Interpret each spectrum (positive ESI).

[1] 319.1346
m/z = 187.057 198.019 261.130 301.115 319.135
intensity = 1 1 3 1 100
annotation = [C6H12NaO5+] - [C10H22NaO6+ (C2H2O2 lost)] - [precursor]
Assignment: Ion formula C12H24NaO8+; adduct and structure open. Elutes at 0.8 min.

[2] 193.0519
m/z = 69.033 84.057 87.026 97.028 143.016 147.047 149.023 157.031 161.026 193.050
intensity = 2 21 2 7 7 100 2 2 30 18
annotation = - - - [C5H5O2+ (C2H8O2S lost)] [C6H7O2S+ (CH6O2 lost)] [C6H11O2S+ (CH2O2 lost)] - - [C6H9O3S+ (CH4O lost)] [precursor]
Assignment: Likely formula C7H12O4S ([M+H]+, ion C7H13O4S+). Elutes at 1.0 min.

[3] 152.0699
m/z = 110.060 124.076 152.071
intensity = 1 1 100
annotation = [C6H8NO+ (C2H2O lost)] [C7H10NO+ (CO lost)] [precursor]
Assignment: Ion formula C8H10NO2+; adduct and structure open. Elutes at 1.8 min.

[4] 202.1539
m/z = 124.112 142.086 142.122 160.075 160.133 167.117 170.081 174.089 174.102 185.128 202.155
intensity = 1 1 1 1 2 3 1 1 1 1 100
annotation = [C8H14N+ (CH6N2O2 lost)] [C7H12NO2+ (C2H8N2 lost)] [C8H16NO+ (CH4N2O lost)] - [C8H18NO2+ (CH2N2 lost)] [C9H15N2O+ (H2O + NH3 lost)] - - - [C9H17N2O2+ (NH3 lost)] [precursor]
Assignment: Likely formula C9H19N3O2 ([M+H]+, ion C9H20N3O2+). Elutes at 2.8 min.
Ranked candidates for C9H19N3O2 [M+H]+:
  8-(diaminomethylideneamino)octanoic acid, NC(N)=NCCCCCCCC(=O)O (41%)
  not listed (59%)

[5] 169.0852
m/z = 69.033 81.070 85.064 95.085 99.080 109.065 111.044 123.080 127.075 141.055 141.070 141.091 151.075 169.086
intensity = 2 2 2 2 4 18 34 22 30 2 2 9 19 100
annotation = [C4H5O+] [C6H9+ (C3H4O3 lost)] [C5H9O+ (C4H4O2 lost)] [C7H11+ (C2H2O3 lost)] [C6H11O+ (C3H2O2 lost)] [C7H9O+ (C2H4O2 lost)] [C6H7O2+ (C3H6O lost)] [C8H11O+ (CH2O2 lost)] [C7H11O2+ (C2H2O lost)] [C7H9O3+ (C2H4 lost)] - [C8H13O2+ (CO lost)] [C9H11O2+ (H2O lost)] [precursor]
Assignment: Ion formula C9H13O3+; adduct and structure open. Elutes at 3.7 min.

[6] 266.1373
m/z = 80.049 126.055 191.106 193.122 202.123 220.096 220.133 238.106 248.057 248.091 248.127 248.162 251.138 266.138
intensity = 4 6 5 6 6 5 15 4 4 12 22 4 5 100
annotation = [C5H6N+] [C6H8NO2+] [C12H15O2+ (C2H5NO2 lost)] [C12H17O2+ (C2H3NO2 lost)] [C13H16NO+ (CH2O2 + H2O lost)] [C12H14NO3+ (C2H6O lost)] [C13H18NO2+ (CH2O2 lost)] [C12H16NO4+ (C2H4 lost)] - - [C14H18NO3+ (H2O lost)] - - [precursor]
Assignment: Ion formula C14H20NO4+; adduct and structure open. Elutes at 3.7 min.

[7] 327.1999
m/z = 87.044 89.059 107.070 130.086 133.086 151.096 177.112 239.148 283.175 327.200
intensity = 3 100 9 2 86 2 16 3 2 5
annotation = - [C4H9O2+ (piece *CCOCCO)] [C4H11O3+ (piece *OCCOCCO)] - [C6H13O3+ (piece *CCOCCOCCO)] - [C8H17O4+ (piece *CCOCCOCCOCCO)] - - [precursor]
Assignment: [M+H]+ of C14H30O8: heptaethylene glycol, OCCOCCOCCOCCOCCOCCOCCO. Likely class: Organooxygen compounds. Elutes at 3.8 min.
Ranked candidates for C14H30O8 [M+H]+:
  heptaethylene glycol, OCCOCCOCCOCCOCCOCCOCCO (97%)
  not listed (3%)

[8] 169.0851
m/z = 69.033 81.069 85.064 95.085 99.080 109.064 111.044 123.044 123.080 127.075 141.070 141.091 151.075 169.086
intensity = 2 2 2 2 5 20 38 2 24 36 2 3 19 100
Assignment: Unassigned. Elutes at 3.9 min.

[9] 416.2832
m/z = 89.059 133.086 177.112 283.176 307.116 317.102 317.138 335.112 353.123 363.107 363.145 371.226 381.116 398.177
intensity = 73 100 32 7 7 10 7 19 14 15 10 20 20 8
annotation = [C4H9O2+] [C6H13O3+] [C8H17O4+] - - - - - - - - [C16H35O9+ (C2H7N lost)] - -
Assignment: Likely formula C18H38O9 ([M+NH4]+, ion C18H42NO9+). Likely class: Organooxygen compounds. Elutes at 3.9 min.

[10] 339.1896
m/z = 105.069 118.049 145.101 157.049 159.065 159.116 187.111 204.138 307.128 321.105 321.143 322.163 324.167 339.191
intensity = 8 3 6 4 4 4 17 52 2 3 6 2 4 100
annotation = [C8H9+] [C4H8NO3+] [C11H13+] [C7H9O4+] [C7H11O4+] [C12H15+] [C13H15O+] [C13H18NO+] - - - [C17H24NO5+ (NH3 lost)] - [precursor]
Assignment: C17H27N2O5+ fits the precursor and fragments; [M+H]+ of C17H26N2O5. Structure not assigned. Elutes at 4.3 min.

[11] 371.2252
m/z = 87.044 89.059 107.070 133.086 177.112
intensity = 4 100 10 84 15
annotation = - [C4H9O2+] [C4H11O3+] [C6H13O3+] [C8H17O4+]
Assignment: Ion formula C16H35O9+; adduct and structure open. Elutes at 4.4 min.

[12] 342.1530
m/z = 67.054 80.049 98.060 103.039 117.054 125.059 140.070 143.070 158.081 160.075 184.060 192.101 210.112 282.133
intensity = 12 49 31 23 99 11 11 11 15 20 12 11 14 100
annotation = [C5H7+] [C5H6N+] [C5H8NO+] [C4H7O3+] [C5H9O3+] [C7H9O2+] [C7H10NO2+] [C7H11O3+] [C7H12NO3+] [C10H10NO+] [C8H10NO4+] [C11H14NO2+] [C11H16NO3+] [C14H20NO5+ (C2H4O2 lost)]
Assignment: Ion formula C16H24NO7+; adduct and structure open. Elutes at 4.8 min.

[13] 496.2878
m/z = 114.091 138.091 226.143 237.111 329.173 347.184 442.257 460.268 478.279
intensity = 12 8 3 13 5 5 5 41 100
annotation = [C6H12NO+] [C8H12NO+] - [C13H17O4+] - [C20H27O5+] [C26H36NO5+ (3 H2O lost)] [C26H38NO6+ (2 H2O lost)] [C26H40NO7+ (H2O lost)]
Assignment: Ion formula C26H42NO8+; adduct and structure open. Elutes at 5.1 min.

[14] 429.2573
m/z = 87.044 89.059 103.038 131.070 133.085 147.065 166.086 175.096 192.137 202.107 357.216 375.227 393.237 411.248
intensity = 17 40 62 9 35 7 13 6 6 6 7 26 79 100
annotation = [C4H7O2+] [C4H9O2+] [C4H7O3+] [C6H11O3+] [C6H13O3+] [C6H11O4+] [C9H12NO2+] [C8H15O4+] [C12H18NO+] [C9H16NO4+] [C21H29N2O3+ (H8O4 lost)] [C21H31N2O4+ (3 H2O lost)] [C21H33N2O5+ (2 H2O lost)] [C21H35N2O6+ (H2O lost)]
Assignment: Likely formula C21H36N2O7 ([M+H]+, ion C21H37N2O7+). Elutes at 5.2 min.

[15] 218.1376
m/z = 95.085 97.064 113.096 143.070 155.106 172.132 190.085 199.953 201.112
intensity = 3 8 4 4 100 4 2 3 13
annotation = - [C6H9O+] - [C7H11O3+ (C3H9NO lost)] [C9H15O2+ (CH5NO2 lost)] - - - [C10H17O4+ (NH3 lost)]
Assignment: Ion formula C10H20NO4+; adduct and structure open. Elutes at 5.3 min.

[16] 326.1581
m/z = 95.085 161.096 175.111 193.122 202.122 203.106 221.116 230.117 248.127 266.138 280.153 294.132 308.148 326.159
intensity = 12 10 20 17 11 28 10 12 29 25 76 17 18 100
annotation = [C7H11+] [C11H13O+] [C12H15O+] [C12H17O2+] [C13H16NO+] [C13H15O2+] [C13H17O3+] [C14H16NO2+ (C2H8O4 lost)] [C14H18NO3+ (C2H6O3 lost)] [C14H20NO4+ (C2H4O2 lost)] [C15H22NO4+ (CH2O2 lost)] [C15H20NO5+ (CH4O lost)] [C16H22NO5+ (H2O lost)] [precursor]
Assignment: Likely formula C16H23NO6 ([M+H]+, ion C16H24NO6+). Elutes at 5.5 min.

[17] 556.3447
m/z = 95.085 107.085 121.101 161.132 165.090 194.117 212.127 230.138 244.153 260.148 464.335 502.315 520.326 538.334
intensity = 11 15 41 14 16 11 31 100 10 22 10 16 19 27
annotation = [C7H11+] [C8H11+] [C9H13+] [C12H17+] [C10H13O2+] [C11H16NO2+] [C11H18NO3+] [C11H20NO4+] [C12H22NO4+] [C12H22NO5+] [C27H46NO5+ (C2H4O4 lost)] [C29H44NO6+ (3 H2O lost)] [C29H46NO7+ (2 H2O lost)] [C29H48NO8+ (H2O lost)]
Assignment: Likely formula C29H49NO9 ([M+H]+, ion C29H50NO9+). Elutes at 5.5 min.

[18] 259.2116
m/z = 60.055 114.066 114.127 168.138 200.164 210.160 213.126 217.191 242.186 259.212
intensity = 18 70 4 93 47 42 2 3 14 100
annotation = - [C4H8N3O+] - [C10H18NO+ (C2H9N3O lost)] [C11H22NO2+ (CH5N3 lost)] [C11H20N3O+ (CH7NO lost)] - - [C12H24N3O2+ (NH3 lost)] [precursor]
Assignment: Likely formula C12H26N4O2 ([M+H]+, ion C12H27N4O2+). Likely class: Carboxylic acids and derivatives. Elutes at 5.7 min.

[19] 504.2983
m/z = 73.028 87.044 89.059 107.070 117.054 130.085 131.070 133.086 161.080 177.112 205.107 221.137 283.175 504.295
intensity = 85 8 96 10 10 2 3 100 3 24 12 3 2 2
annotation = [C3H5O2+] [C4H7O2+] [C4H9O2+] [C4H11O3+] [C5H9O3+] - - [C6H13O3+] - [C8H17O4+] [C9H17O5+] - - [precursor]
Assignment: Likely formula C21H42O12 ([M+NH4]+, ion C21H46NO12+). Likely class: Carboxylic acids and derivatives. Elutes at 6.5 min.

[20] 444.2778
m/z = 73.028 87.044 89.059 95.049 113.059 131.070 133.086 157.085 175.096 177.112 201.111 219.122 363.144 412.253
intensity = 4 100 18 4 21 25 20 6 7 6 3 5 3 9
annotation = - [C4H7O2+] [C4H9O2+] [C6H7O+] [C6H9O2+] [C6H11O3+] [C6H13O3+] [C8H13O3+] [C8H15O4+] [C8H17O4+] - [C10H19O5+] - [C18H38NO9+ (CH4O lost)]
Assignment: Likely formula C19H38O10 ([M+NH4]+, ion C19H42NO10+). Elutes at 6.9 min.

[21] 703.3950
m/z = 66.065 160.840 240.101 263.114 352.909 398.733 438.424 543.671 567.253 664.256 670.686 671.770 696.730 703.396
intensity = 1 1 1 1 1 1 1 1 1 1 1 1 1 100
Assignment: No confident match or formula. Elutes at 7.1 min.

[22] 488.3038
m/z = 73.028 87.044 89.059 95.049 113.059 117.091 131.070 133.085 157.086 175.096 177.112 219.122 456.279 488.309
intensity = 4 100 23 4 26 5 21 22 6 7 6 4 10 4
annotation = - [C4H7O2+] [C4H9O2+] - [C6H9O2+] [C6H13O2+] [C6H11O3+] [C6H13O3+] [C8H13O3+] [C8H15O4+] [C8H17O4+] [C10H19O5+] [C20H42NO10+ (CH4O lost)] [precursor]
Assignment: Likely formula C21H42O11 ([M+NH4]+, ion C21H46NO11+). Elutes at 7.4 min.
Ranked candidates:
  OCCOCCOCCOCCOCCOCCOCCOCCOCCOCC1CO1 as [M+NH4]+ (11%)
  COCCOCCOCCOCCOCCOCCOCCOCCOCCC(=O)OC as [M+NH4]+ (9%)
  NCOCCOCCOCCOCCOCCOCCOCCOCCOCCOCCO as [M+H]+ (5%)
  not listed (75%)

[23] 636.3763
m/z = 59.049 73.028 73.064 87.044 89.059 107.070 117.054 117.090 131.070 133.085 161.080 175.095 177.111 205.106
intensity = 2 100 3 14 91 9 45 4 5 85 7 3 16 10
annotation = - [C3H5O2+] - [C4H7O2+] [C4H9O2+] [C4H11O3+] [C5H9O3+] [C6H13O2+] [C6H11O3+] [C6H13O3+] [C7H13O4+] - [C8H17O4+] [C9H17O5+]
Assignment: Likely formula C27H54O15 ([M+NH4]+, ion C27H58NO15+). Likely class: Carboxylic acids and derivatives. Elutes at 7.8 min.
Ranked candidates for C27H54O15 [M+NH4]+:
  O=C(O)CCOCCOCCOCCOCCOCCOCCOCCOCCOCCOCCOCCOCCO (16%)
  O=COCCOCCOCCOCCOCCOCCOCCOCCOCCOCCOCCOCCOCCO (in silico) (11%)
  COC(=O)COCCOCCOCCOCCOCCOCCOCCOCCOCCOCCOCCOCCO (7%)
  not listed (66%)

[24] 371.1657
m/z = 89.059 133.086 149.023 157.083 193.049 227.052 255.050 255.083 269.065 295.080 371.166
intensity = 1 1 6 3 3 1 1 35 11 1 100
annotation = - - [C8H5O3+] [C6H14NaO3+] [C10H9O4+] - - [C10H16NaO6+] - - [precursor]
Assignment: Likely formula C16H28O8 ([M+Na]+, ion C16H28NaO8+). Elutes at 7.8 min.
Ranked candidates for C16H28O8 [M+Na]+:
  bis[2-(2-ethoxyethoxy)ethyl] (E)-but-2-enedioate, CCOCCOCCOC(=O)C=CC(=O)OCCOCCOCC (11%)
  bis(2,2-diethoxyethyl) (Z)-but-2-enedioate, CCOC(COC(=O)C=CC(=O)OCC(OCC)OCC)OCC (8%)
  CCC(CO)(CO)COC(=O)C=CC(=O)OCC(CC)(CO)CO (in silico) (6%)
  bis[3-(3-hydroxypropoxy)propyl] (E)-but-2-enedioate, O=C(C=CC(=O)OCCCOCCCO)OCCCOCCCO (5%)
  bis(1,3-dimethoxy-2-methylpropan-2-yl) (Z)-but-2-enedioate, COCC(C)(COC)OC(=O)C=CC(=O)OC(C)(COC)COC (3%)
  not listed (67%)

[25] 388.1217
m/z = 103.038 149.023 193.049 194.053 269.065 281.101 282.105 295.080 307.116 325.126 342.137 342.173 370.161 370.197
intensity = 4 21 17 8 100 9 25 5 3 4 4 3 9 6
annotation = [C4H7O3+] [C8H5O3+] [C10H9O4+] - [C12H13O7+] [C14H17O6+] - [C14H15O7+ (C2H7NO3 lost)] - - - - - -
Assignment: Likely formula C16H18O10 ([M+NH4]+, ion C16H22NO10+). Elutes at 7.8 min.

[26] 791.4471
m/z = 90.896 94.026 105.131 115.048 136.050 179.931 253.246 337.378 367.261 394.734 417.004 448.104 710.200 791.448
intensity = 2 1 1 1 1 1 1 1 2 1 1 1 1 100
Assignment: No annotation. Elutes at 7.8 min.

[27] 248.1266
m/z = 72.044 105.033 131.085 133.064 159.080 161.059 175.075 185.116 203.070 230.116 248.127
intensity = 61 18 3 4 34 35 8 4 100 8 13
annotation = [C3H6NO+] [C7H5O+] - [C9H9O+] [C11H11O+ (C3H7NO2 lost)] [C10H9O2+ (C4H9NO lost)] [C11H11O2+ (C3H7NO lost)] - [C12H11O3+ (C2H7N lost)] [C14H16NO2+ (H2O lost)] [precursor]
Assignment: Likely formula C14H17NO3 ([M+H]+, ion C14H18NO3+). Elutes at 8.0 min.

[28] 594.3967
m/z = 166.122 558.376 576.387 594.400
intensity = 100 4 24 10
annotation = [C10H16NO+] - [C33H54NO7+ (H2O lost)] [precursor]
Assignment: Ion formula C33H56NO8+; adduct and structure open. Elutes at 8.1 min.

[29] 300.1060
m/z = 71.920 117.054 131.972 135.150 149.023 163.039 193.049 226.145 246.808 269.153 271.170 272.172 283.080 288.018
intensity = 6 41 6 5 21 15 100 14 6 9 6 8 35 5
annotation = - [C5H9O3+] - - [C8H5O3+] [C9H7O3+] [C10H9O4+] - - - - - [C13H15O7+ (NH3 lost)] -
Assignment: Ion formula C13H18NO7+; adduct and structure open. Another ion of the same compound would help confirm this. Elutes at 8.4 min.

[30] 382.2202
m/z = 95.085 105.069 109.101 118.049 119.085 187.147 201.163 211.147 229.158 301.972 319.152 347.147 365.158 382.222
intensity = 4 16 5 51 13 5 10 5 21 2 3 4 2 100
annotation = [C7H11+] [C8H9+] [C8H13+] [C4H8NO3+] [C9H11+] [C14H19+] [C15H21+] - [C16H21O+] - [C18H23O5+ (C2H9NO lost)] - - [precursor]
Assignment: Best ion formula, uncertain: C20H32NO6+. Elutes at 8.8 min.

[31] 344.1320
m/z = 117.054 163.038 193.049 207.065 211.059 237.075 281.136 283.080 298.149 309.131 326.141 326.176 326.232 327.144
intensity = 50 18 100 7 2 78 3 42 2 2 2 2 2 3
annotation = [C5H9O3+] [C9H7O3+] [C10H9O4+] [C11H11O4+] - [C12H13O5+] - [C13H15O7+ (C2H7NO lost)] - - - - - -
Assignment: Likely formula C15H18O8 ([M+NH4]+, ion C15H22NO8+). Elutes at 8.8 min.

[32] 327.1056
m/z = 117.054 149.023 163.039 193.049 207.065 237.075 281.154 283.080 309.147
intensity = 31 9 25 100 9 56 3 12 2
annotation = [C5H9O3+] [C8H5O3+] [C9H7O3+] [C10H9O4+] [C11H11O4+] [C12H13O5+ (C3H6O3 lost)] - [C13H15O7+ (C2H4O lost)] -
Assignment: Likely formula C15H18O8 ([M+H]+, ion C15H19O8+). Elutes at 8.8 min.

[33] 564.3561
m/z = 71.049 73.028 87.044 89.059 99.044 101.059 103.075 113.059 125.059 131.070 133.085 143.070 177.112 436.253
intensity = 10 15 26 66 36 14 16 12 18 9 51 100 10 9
annotation = [C4H7O+] [C3H5O2+] [C4H7O2+] [C4H9O2+] [C5H7O2+] [C5H9O2+] [C5H11O2+] [C6H9O2+] [C7H9O2+] [C6H11O3+] [C6H13O3+] [C7H11O3+] [C8H17O4+] -
Assignment: Likely formula C24H50O13 ([M+NH4]+, ion C24H54NO13+). Elutes at 9.0 min.
Ranked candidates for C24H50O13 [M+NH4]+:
  dodecaethylene glycol, OCCOCCOCCOCCOCCOCCOCCOCCOCCOCCOCCOCCO (20%)
  not listed (80%)

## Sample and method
Source given for the study: environmental samples
Mass spectrometer: LTQ Orbitrap Elite
Sample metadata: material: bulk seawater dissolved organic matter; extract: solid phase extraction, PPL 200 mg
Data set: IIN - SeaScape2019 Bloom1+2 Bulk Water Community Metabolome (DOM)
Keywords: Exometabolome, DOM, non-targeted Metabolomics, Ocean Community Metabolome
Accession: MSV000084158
